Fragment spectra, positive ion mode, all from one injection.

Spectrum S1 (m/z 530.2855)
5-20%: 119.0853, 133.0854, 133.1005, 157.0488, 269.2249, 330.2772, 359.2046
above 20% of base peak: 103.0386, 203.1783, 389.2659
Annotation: Likely formula C26H44NO8P ([M+H]+, ion C26H45NO8P+). Estimated probability 0.96. Elutes at 14.0 min.
Peaks: 103.0386: C4H7O3+; 119.0853: C9H11+; 133.0854: C6H13O3+; 133.1005: C10H13+; 157.0488: C7H9O4+; 203.1783: C15H23+; 269.2249: C20H29+; 330.2772: C22H36NO+; 389.2659: C24H37O4+
Structure candidates for C26H44NO8P [M+H]+, most likely first: 7% CCCCCC=CCC=CCC=CCC=CCCCC(=O)OCC(COP(=O)(O)OCCN)OC=O (in silico); 6% CCCCCC=CCC=CCC=CCC=CCCCC(=O)OC(COC=O)COP(=O)(O)OCCN (in silico); 87% not listed

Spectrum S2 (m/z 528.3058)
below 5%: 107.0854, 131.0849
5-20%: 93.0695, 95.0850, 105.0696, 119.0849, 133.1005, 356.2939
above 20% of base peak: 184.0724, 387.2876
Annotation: The ion is C27H47NO7P+. Estimated probability 1.00. Elutes at 14.8 min.
Peaks: 93.0695: C7H9+; 95.0850: C7H11+; 105.0696: C8H9+; 107.0854: C8H11+; 119.0849: C9H11+; 131.0849: C10H11+; 133.1005: C10H13+; 184.0724: C5H15NO4P+; 356.2939: C24H38NO+; 387.2876: C25H39O3+

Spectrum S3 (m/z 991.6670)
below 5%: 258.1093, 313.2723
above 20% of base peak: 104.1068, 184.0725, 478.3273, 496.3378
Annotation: The ion is C48H101N2O14P2+. Class: Glycerophospholipids. Estimated probability 0.99. Elutes at 16.0 min.
Peaks: 104.1068: C5H14NO+; 184.0725: C5H15NO4P+; 478.3273: C24H49NO6P+

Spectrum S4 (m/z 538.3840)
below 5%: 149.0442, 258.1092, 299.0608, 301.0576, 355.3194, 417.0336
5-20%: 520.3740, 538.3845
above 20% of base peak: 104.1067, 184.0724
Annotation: Lipid: LPC 19:0 (C27H56NO7P, [M+H]+). Elutes at 24.0 min.
Peaks: 104.1067: C5H14NO+; 184.0724: C5H15NO4P+; 520.3740: C27H55NO6P+; 538.3845: C27H57NO7P+ precursor

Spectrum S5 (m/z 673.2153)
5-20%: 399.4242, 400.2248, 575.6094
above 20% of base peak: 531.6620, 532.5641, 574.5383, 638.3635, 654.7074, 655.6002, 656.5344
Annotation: No annotation. Elutes at 26.7 min.

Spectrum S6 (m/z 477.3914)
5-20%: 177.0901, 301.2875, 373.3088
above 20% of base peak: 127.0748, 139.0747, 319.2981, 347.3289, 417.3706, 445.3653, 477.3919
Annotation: The ion is C30H53O4+. Estimated probability 0.99. Elutes at 27.5 min.
Peaks: 127.0748: C7H11O2+; 139.0747: C8H11O2+; 177.0901: C11H13O2+; 301.2875: C22H37+; 319.2981: C22H39O+; 347.3289: C24H43O+; 373.3088: C25H41O2+; 417.3706: C28H49O2+; 445.3653: C29H49O3+; 477.3919: C30H53O4+ precursor

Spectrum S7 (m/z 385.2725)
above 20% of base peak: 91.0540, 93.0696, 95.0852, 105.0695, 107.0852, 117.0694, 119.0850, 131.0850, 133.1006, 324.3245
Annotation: The ion is C25H37O3+. Estimated probability 1.00. Elutes at 27.7 min.
Peaks: 91.0540: C7H7+; 93.0696: C7H9+; 95.0852: C7H11+; 105.0695: C8H9+; 107.0852: C8H11+; 117.0694: C9H9+; 119.0850: C9H11+; 131.0850: C10H11+; 133.1006: C10H13+

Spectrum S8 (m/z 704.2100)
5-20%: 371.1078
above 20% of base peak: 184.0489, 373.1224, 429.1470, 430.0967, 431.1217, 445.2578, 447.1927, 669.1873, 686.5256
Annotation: Level 4: C32H37BrF3N7O3 | [M+H]+. Elutes at 32.0 min.

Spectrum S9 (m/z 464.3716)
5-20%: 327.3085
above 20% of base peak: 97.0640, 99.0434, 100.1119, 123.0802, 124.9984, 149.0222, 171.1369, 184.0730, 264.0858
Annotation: The ion is C28H50NO4+. Estimated probability 0.91. Elutes at 34.7 min.
Peaks: 97.0640: C6H9O+; 99.0434: C5H7O2+; 100.1119: C6H14N+; 123.0802: C8H11O+; 149.0222: C8H5O3+; 171.1369: C10H19O2+; 184.0730: C9H12O4+•

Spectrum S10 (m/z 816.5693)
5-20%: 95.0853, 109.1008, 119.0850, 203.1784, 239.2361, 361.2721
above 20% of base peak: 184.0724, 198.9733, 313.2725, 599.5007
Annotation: The ion is best explained as C44H83NO10P+. Elutes at 37.7 min.
Peaks: 95.0853: C7H11+; 109.1008: C8H13+; 119.0850: C9H11+; 184.0724: C5H15NO4P+; 203.1784: C15H23+; 239.2361: C16H31O+; 313.2725: C19H37O3+; 361.2721: C23H37O3+; 599.5007: C39H67O4+

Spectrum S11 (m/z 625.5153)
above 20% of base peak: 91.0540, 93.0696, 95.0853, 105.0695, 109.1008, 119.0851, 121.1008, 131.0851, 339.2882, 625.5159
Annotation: The ion is C41H69O4+. Estimated probability 0.98. Elutes at 38.7 min.
Peaks: 91.0540: C7H7+; 93.0696: C7H9+; 95.0853: C7H11+; 105.0695: C8H9+; 109.1008: C8H13+; 119.0851: C9H11+; 121.1008: C9H13+; 131.0851: C10H11+; 339.2882: C21H39O3+; 625.5159: C41H69O4+ precursor

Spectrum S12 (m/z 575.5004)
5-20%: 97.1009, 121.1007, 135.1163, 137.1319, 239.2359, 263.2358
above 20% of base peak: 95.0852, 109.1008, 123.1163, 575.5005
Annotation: The ion is C37H67O4+. Class: Glycerolipids. Estimated probability 0.99. Elutes at 38.8 min.
Peaks: 95.0852: C7H11+; 97.1009: C7H13+; 109.1008: C8H13+; 121.1007: C9H13+; 123.1163: C9H15+; 135.1163: C10H15+; 137.1319: C10H17+; 239.2359: C16H31O+; 263.2358: C18H31O+; 575.5005: C37H67O4+ precursor

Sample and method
Source: Mus musculus
MS platform: LTQ Orbitrap Velos Pro
Preparation in this study: Lung homogenized in ammonium bicarbonate; MPLEx chloroform/methanol extraction, lipid (organic) phase analysed by LC-MS/MS on LTQ Orbitrap Velos Pro, positive mode.
Sample metadata: material: lung; method: lipidomics LC-MS/MS positive mode, LTQ Orbitrap Velos Pro; time: 7 days
Dataset: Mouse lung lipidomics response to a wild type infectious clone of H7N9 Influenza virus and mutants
